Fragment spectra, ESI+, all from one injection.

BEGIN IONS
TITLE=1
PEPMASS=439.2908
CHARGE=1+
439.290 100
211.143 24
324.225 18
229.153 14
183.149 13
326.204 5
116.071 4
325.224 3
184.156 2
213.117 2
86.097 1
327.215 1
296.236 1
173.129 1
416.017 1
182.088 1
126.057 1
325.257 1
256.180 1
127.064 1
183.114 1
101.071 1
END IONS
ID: Likely formula C22H38N4O5 ([M+H]+, ion C22H39N4O5+). Likely class: Polypeptides. (p = 0.95). Retention time: 178 s.
Fragment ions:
  86.097: C5H12N+
  116.071: C5H10NO2+
  173.129: C8H17N2O2+
  183.149: C10H19N2O+
  211.143: C11H19N2O2+
  213.117: C5H17N4O5+
  229.153: C11H21N2O3+
  296.236: C21H30N+ (loss of CH9N3O5)
  324.225: C17H30N3O3+ (loss of C5H9NO2)
  325.257: C17H33N4O2+ (loss of C5H6O3)
  326.204: C16H28N3O4+ (loss of C6H11NO)
  439.290: C22H39N4O5+ (precursor)
Structure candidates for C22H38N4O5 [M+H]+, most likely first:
  7% CC(C)CC(N)C(=O)N1CCCC1C(=O)NC(CC(C)C)C(=O)N1CCCC1C(=O)O (in silico)
  4% CCC(C)C(N)C(=O)N1CCCC1C(=O)NC(CC(C)C)C(=O)N1CCCC1C(=O)O (in silico)
  3% CCC(C)C(NC(=O)C1CCCN1C(=O)C(N)CC(C)C)C(=O)N1CCCC1C(=O)O (in silico)
  86% not listed

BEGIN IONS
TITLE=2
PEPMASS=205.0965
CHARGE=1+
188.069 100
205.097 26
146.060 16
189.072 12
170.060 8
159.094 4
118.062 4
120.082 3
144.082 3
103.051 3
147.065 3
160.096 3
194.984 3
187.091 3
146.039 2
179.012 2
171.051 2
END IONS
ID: Tryptophan, C11H12N2O2, [M+H]+, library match (level 2). SMILES NC(Cc1c[nH]c2ccccc12)C(=O)O The isomer O=C(O)CNCc1c[nH]c2ccccc12 fits about as well. Belongs to Indoles and derivatives. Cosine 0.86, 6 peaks. Retention time: 76 s.
Fragment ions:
  144.082: C10H10N+ (loss of CH3NO2)
  146.060: C9H8NO+ (loss of C2H5NO)
  170.060: C11H8NO+ (loss of H2O + NH3)
  188.069: C11H10NO2+ (loss of NH3)
  205.097: C11H13N2O2+ (precursor)

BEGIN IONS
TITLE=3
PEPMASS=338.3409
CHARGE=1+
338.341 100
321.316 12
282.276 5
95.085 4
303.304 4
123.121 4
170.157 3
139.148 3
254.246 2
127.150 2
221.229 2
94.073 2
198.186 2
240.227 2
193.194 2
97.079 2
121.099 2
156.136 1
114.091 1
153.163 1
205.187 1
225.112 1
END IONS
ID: Ion formula C22H44NO+; adduct and structure open. (p = 0.96). Retention time: 503 s.
Fragment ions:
  95.085: C7H11+
  114.091: C6H12NO+
  121.099: C9H13+
  139.148: C10H19+ (loss of C12H25NO)
  153.163: C11H21+ (loss of C11H23NO)
  156.136: C9H18NO+ (loss of C13H26)
  193.194: C14H25+ (loss of C8H19NO)
  198.186: C12H24NO+ (loss of C10H20)
  254.246: C16H32NO+ (loss of C6H12)
  282.276: C18H36NO+ (loss of C4H8)
  303.304: C22H39+ (loss of H2O + NH3)
  321.316: C22H41O+ (loss of NH3)
  338.341: C22H44NO+ (precursor)

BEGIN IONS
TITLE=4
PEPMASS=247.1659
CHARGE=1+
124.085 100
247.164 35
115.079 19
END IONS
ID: Ion formula C12H19N6+; adduct and structure open. (p = 0.96). Retention time: 438 s.
Fragment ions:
  124.085: C6H10N3+ (loss of C6H9N3)
  247.164: C12H19N6+ (precursor)

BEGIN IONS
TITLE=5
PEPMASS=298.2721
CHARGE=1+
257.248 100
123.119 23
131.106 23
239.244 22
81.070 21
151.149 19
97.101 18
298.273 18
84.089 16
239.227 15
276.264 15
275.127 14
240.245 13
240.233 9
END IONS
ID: Ion formula C18H36NO2+; adduct and structure open. (p = 0.94). Retention time: 105 s.
Fragment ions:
  81.070: C6H9+
  97.101: C7H13+
  131.106: C7H15O2+ (loss of C11H21N)
  151.149: C11H19+ (loss of C7H17NO2)
  240.233: C15H30NO+ (loss of C3H6O)
  257.248: C16H33O2+ (loss of C2H3N)
  298.273: C18H36NO2+ (precursor)

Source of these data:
Organism: Staphylococcus aureus
Mass spectrometer: maXis
Study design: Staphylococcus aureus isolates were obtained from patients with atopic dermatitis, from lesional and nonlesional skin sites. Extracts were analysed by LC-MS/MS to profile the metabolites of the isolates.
Sample: clinical group: atopic dermatitis; extract: ethyl acetate/methanol 50/50, SPE Oasis HLB; material: bacterial isolate extract
Title: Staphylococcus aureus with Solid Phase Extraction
